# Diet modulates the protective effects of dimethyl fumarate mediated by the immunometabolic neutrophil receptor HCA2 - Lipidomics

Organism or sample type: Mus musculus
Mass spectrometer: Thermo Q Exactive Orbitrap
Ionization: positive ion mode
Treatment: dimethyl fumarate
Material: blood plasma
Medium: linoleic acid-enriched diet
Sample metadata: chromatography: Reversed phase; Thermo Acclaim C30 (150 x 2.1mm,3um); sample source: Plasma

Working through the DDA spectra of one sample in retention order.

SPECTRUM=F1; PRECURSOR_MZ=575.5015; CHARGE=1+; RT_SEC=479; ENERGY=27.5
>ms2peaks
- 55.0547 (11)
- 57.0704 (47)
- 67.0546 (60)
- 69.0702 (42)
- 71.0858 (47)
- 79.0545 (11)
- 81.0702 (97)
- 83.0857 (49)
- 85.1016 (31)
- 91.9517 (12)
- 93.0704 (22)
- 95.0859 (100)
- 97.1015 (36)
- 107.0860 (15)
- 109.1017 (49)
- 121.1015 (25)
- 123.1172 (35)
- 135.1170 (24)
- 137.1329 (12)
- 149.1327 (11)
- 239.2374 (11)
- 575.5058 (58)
C37H67O4+; most likely C37H68O5 as [M+H-H2O]+. No structure assigned. Class: Glycerolipids.
Assigned peaks: 55.0547 C4H7+; 57.0704 C4H9+; 67.0546 C5H7+; 69.0702 C5H9+; 71.0858 C5H11+; 79.0545 C6H7+; 81.0702 C6H9+; 83.0857 C6H11+; 85.1016 C6H13+; 93.0704 C7H9+; 95.0859 C7H11+; 97.1015 C7H13+; 107.0860 C8H11+; 109.1017 C8H13+; 121.1015 C9H13+; 123.1172 C9H15+; 135.1170 C10H15+; 137.1329 C10H17+; 149.1327 C11H17+; 239.2374 C16H31O+; 575.5058 C37H67O4+ (precursor)

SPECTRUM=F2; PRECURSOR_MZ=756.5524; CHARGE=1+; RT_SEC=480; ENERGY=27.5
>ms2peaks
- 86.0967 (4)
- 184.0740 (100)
Level 3: PC 34:3 | C42H78NO8P | [M+H]+.
Assigned peaks: 86.0967 C5H12N+; 184.0740 C5H15NO4P+

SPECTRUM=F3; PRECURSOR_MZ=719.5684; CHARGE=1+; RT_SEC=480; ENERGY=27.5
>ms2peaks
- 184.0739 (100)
C39H80N2O7P+; most likely C39H79N2O7P as [M+H]+. No structure assigned.
Assigned peaks: 184.0739 C5H15NO4P+

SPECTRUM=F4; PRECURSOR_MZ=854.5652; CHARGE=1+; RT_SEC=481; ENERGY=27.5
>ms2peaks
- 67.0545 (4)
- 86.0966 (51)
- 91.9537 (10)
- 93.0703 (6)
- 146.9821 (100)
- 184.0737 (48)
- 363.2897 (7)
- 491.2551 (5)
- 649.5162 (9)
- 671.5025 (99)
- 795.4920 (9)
C48H82NNaO8P+; most likely C48H82NO8P as [M+Na]+. No structure assigned. Class: Glycerophospholipids.
Assigned peaks: 67.0545 C5H7+; 86.0966 C5H12N+; 93.0703 C7H9+; 146.9821 C2H5NaO4P+; 795.4920 C45H73NaO8P+ (loss of C3H9N)

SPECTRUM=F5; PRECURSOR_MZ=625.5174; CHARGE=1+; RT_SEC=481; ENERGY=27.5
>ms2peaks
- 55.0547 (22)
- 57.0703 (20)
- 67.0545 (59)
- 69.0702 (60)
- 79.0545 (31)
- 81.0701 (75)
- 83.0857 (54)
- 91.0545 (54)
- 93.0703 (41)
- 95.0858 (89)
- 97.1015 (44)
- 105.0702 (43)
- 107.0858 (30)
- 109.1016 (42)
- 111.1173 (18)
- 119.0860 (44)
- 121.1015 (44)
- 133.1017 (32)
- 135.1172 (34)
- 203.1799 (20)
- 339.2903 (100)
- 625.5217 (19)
Composition C41H69O4+; not identified further. Class: Glycerolipids.
Assigned peaks: 55.0547 C4H7+; 57.0703 C4H9+; 67.0545 C5H7+; 69.0702 C5H9+; 79.0545 C6H7+; 81.0701 C6H9+; 83.0857 C6H11+; 91.0545 C7H7+; 93.0703 C7H9+; 95.0858 C7H11+; 97.1015 C7H13+; 105.0702 C8H9+; 107.0858 C8H11+; 109.1016 C8H13+; 111.1173 C8H15+; 119.0860 C9H11+; 121.1015 C9H13+; 133.1017 C10H13+; 135.1172 C10H15+; 203.1799 C15H23+; 339.2903 C21H39O3+; 625.5217 C41H69O4+ (precursor)

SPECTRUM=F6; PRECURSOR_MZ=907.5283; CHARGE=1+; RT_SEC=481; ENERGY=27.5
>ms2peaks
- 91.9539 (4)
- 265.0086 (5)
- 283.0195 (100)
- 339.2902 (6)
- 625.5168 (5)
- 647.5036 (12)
C47H81NaO13P+; most likely C47H81O13P as [M+Na]+. No structure assigned.
Assigned peaks: 265.0086 C6H11NaO8P+; 283.0195 C6H13NaO9P+

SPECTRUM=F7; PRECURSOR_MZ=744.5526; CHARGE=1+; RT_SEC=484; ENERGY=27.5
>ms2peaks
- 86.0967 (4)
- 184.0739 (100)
C41H79NO8P+; most likely C41H78NO8P as [M+H]+. No structure assigned. Class: Glycerophospholipids.
Assigned peaks: 86.0967 C5H12N+; 184.0739 C5H15NO4P+

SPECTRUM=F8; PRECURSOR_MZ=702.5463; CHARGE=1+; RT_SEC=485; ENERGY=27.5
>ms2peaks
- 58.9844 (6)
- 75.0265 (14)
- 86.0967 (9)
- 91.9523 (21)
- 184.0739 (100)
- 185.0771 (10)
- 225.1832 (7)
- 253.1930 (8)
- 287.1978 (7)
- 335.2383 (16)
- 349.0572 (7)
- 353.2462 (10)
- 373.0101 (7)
The ion is best explained as C39H77NO7P+.
Assigned peaks: 86.0967 C5H12N+; 184.0739 C5H15NO4P+; 253.1930 C12H30O3P+

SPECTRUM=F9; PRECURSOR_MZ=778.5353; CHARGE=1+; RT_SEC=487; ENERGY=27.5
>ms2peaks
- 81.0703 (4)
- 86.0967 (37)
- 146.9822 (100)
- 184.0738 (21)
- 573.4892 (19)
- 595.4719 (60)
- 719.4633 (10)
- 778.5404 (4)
C42H78NNaO8P+; most likely C42H78NO8P as [M+Na]+. No structure assigned. Class: Glycerophospholipids.
Assigned peaks: 81.0703 C6H9+; 86.0967 C5H12N+; 146.9822 C2H5NaO4P+; 719.4633 C39H69NaO8P+ (loss of C3H9N); 778.5404 C42H78NNaO8P+ (precursor)

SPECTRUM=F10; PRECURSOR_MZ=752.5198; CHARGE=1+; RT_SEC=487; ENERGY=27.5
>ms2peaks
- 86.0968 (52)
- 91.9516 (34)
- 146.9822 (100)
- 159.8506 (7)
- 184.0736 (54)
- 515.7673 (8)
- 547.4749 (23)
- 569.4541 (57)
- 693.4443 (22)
C40H76NNaO8P+; most likely C40H76NO8P as [M+Na]+. No structure assigned. Class: Glycerophospholipids.
Assigned peaks: 86.0968 C5H12N+; 146.9822 C2H5NaO4P+; 693.4443 C37H67NaO8P+ (loss of C3H9N)

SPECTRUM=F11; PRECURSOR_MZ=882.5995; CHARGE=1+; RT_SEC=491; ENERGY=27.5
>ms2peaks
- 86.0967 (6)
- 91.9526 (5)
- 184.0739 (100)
phosphatidylcholine; PC 44:10; C52H84NO8P; [M+H]+.
Assigned peaks: 86.0967 C5H12N+; 184.0739 C5H15NO4P+

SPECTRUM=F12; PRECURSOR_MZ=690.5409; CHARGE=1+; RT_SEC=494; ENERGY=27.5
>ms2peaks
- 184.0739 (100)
ether phosphatidylcholine; PC O-30:1; C38H76NO7P; [M+H]+.
Assigned peaks: 184.0739 C5H15NO4P+

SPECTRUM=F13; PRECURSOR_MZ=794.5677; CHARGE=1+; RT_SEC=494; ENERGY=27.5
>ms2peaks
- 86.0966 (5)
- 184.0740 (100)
C45H81NO8P+; most likely C45H80NO8P as [M+H]+. No structure assigned. Class: Glycerophospholipids.
Assigned peaks: 86.0966 C5H12N+; 184.0740 C5H15NO4P+

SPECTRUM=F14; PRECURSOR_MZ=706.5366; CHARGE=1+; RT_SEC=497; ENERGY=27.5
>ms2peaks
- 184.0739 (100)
PC 30:0, C38H76NO8P, [M+H]+; phosphatidylcholine by its class-specific fragments.
Assigned peaks: 184.0739 C5H15NO4P+

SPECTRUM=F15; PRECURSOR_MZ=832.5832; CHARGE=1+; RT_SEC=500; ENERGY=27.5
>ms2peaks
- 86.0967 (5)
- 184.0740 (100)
C48H83NO8P+; most likely C48H82NO8P as [M+H]+. No structure assigned. Class: Glycerophospholipids.
Assigned peaks: 86.0967 C5H12N+; 184.0740 C5H15NO4P+

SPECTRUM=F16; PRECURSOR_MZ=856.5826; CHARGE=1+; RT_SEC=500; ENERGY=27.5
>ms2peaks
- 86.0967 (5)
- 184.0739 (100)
Level 3: PC 42:9 | C50H82NO8P | [M+H]+.
Assigned peaks: 86.0967 C5H12N+; 184.0739 C5H15NO4P+

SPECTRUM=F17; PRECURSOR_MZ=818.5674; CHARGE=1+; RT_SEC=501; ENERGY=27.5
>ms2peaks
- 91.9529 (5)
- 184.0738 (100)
Composition C47H81NO8P+; not identified further. Class: Glycerophospholipids.
Assigned peaks: 184.0738 C5H15NO4P+

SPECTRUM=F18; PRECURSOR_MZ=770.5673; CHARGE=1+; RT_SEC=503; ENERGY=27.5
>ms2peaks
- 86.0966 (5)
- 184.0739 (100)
Composition C43H81NO8P+; not identified further. Class: Glycerophospholipids.
Assigned peaks: 86.0966 C5H12N+; 184.0739 C5H15NO4P+

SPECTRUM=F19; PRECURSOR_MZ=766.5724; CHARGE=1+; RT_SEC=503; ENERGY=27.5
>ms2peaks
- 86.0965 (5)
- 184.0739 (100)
Composition C44H81NO7P+; not identified further. Class: Glycerophospholipids.
Assigned peaks: 86.0965 C5H12N+; 184.0739 C5H15NO4P+

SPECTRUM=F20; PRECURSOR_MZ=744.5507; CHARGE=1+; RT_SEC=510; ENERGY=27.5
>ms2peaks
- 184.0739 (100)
C41H79NO8P+; most likely C41H78NO8P as [M+H]+. No structure assigned. Class: Glycerophospholipids.
Assigned peaks: 184.0739 C5H15NO4P+
